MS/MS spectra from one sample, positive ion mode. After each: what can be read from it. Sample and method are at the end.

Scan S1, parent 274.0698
108.0200:533 119.0480:173[C8H7O+ (*C(=O)c1ccc(C)cc1)] 120.0053:11 124.0148:20 136.0146:999 137.0167:26 165.0046:30 182.0066:115[C7H4NO5+ (*C(=O)c1cc(O)c(O)c([N+](=O)[O-])c1)]
Call: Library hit: Tolcapone; C14H11NO5; [M+H]+; Oc1c(O)cc(C(=O)c2ccc(C)cc2)cc1[N+](=O)[O-]. tR 767 s.

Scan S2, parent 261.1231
103.0537:327[C8H7+] 105.0692:42[C8H9+] 113.0339:28[C4H5N2O2+] 114.0544:124[C5H8NO2+] 120.0798:999[C8H10N+] 126.0417:84 153.0657:33[C7H9N2O2+] 169.0596:65[C7H9N2O3+ loss of C7H8] 170.0677:222 170.0928:64
Call: C14H16N2O3, [M+H]+: cyclo(Phe-4-Hyp) or an isomer (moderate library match). O=C1NC(Cc2ccccc2)C(=O)N2CC(O)CC12. tR 384 s.

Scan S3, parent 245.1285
103.0535:585[C8H7+] 105.0691:85[C8H9+] 112.0260:120 120.0798:999[C8H10N+] 125.0699:76[C6H9N2O+] 126.0779:62 137.0702:105[C7H9N2O+] 153.0652:268[C7H9N2O2+ loss of C7H8] 154.0726:619 172.1110:73[C12H14N+ loss of C2H3NO2]
Call: Ion formula C14H17N2O2+; adduct and structure open. (p = 1.00). tR 423 s.

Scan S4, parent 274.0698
107.0121:11 108.0197:566 119.0484:163[C8H7O+ (*C(=O)c1ccc(C)cc1)] 124.0147:18 136.0143:999 137.0172:20 165.0040:30 182.0071:119[C7H4NO5+ (*C(=O)c1cc(O)c(O)c([N+](=O)[O-])c1)]
Call: Level 2: Tolcapone | C14H11NO5 | [M+H]+ | c1([N+](=O)[O-])cc(C(=O)c2ccc(C)cc2)cc(O)c1O. tR 749 s.

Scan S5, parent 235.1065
103.0534:547[C8H7+] 105.0693:99[C8H9+] 113.0334:112[C4H5N2O2+] 114.0417:132 115.0532:35 117.0685:36 118.0641:26 119.0725:40 120.0798:999[C8H10N+] 144.0788:43[C10H10N+ loss of C2H5NO3]
Call: Likely formula C12H14N2O3 ([M+H]+, ion C12H15N2O3+). (p = 0.99). tR 294 s.
Ranked candidates for C12H14N2O3 [M+H]+: 43% CYCLO(-PHE-SER), O=C1NC(Cc2ccccc2)C(=O)NC1CO; 6% 6-benzyl-3-hydroxy-3-methylpiperazine-2,5-dione, CC1(O)NC(=O)C(Cc2ccccc2)NC1=O; 3% NC(CO)C1=NC(Cc2ccccc2)C(=O)O1 (in silico); 48% something else

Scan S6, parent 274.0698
108.0197:559 119.0484:170[C8H7O+ (*C(=O)c1ccc(C)cc1)] 124.0146:14 136.0143:999 137.0172:24 165.0043:28 182.0070:118[C7H4NO5+ (*C(=O)c1cc(O)c(O)c([N+](=O)[O-])c1)]
Call: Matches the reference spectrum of Tolcapone. Formula C14H11NO5, ion [M+H]+, structure c1(C(=O)c2cc(O)c(O)c([N+](=O)[O-])c2)ccc(C)cc1. tR 746 s.

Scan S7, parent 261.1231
107.0486:999[C7H7O+] 107.0931:59 108.0520:12 112.0259:16 113.0704:81[C5H9N2O+] 119.0481:106[C8H7O+] 136.0748:134[C8H10NO+] 137.0709:12[C7H9N2O+] 153.0648:31[C7H9N2O2+] 154.0729:82
Call: [M+H]+ of C14H16N2O3. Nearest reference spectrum cyclo(tyrosyl-prolyl), O=C1NC(Cc2ccc(O)cc2)C(=O)N2CCCC12; the fit is partial, so an isomer is as likely. tR 320 s.

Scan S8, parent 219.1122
103.0534:999[C8H7+] 105.0693:77[C8H9+] 113.0339:260[C4H5N2O2+] 117.0578:38 118.0643:48[C8H8N+] 120.0799:857[C8H10N+ loss of C4H5NO2] 128.0596:78 129.0687:43[C10H9+ loss of C2H6N2O2] 130.0644:38 131.0716:22
Call: Likely formula C12H14N2O2 ([M+H]+, ion C12H15N2O2+). (p = 0.99). tR 377 s.
Ranked candidates for C12H14N2O2 [M+H]+: 15% Cyclo(L-Phe-Ala), CC1NC(=O)C(Cc2ccccc2)NC1=O; 85% something else

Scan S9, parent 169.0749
114.0451:20 115.0535:999[C9H7+ loss of C2H2N2] 116.0492:56[C8H6N+ loss of C3H3N] 140.0486:63[C10H6N+ loss of CH3N] 141.0564:64 142.0637:50[C10H8N+ loss of HCN] 167.0589:17 169.0744:168[C11H9N2+ (precursor)]
Call: Neutral formula C11H8N2 ([M+H]+); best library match Norharman, SMILES c1ccc2c(c1)[nH]c1cnccc12. tR 399 s.

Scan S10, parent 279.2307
103.0529:168[C8H7+] 105.0689:641[C8H9+] 107.0846:999[C8H11+] 109.1000:629[C8H13+] 117.0691:221[C9H9+] 119.0845:397[C9H11+] 121.0998:329[C9H13+] 123.0800:156[C8H11O+] 123.1148:148 135.0783:188
Call: Ion formula C18H31O2+; adduct and structure open. (p = 1.00). tR 890 s.

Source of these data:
Source given for the study: Environmental
Acquired on: Agilent 6545 LC/Q-TOF
Sample metadata: treatment: Tolcapone; medium: GAM medium
Title: Drug metabolism by the human gut microbiome
Accession: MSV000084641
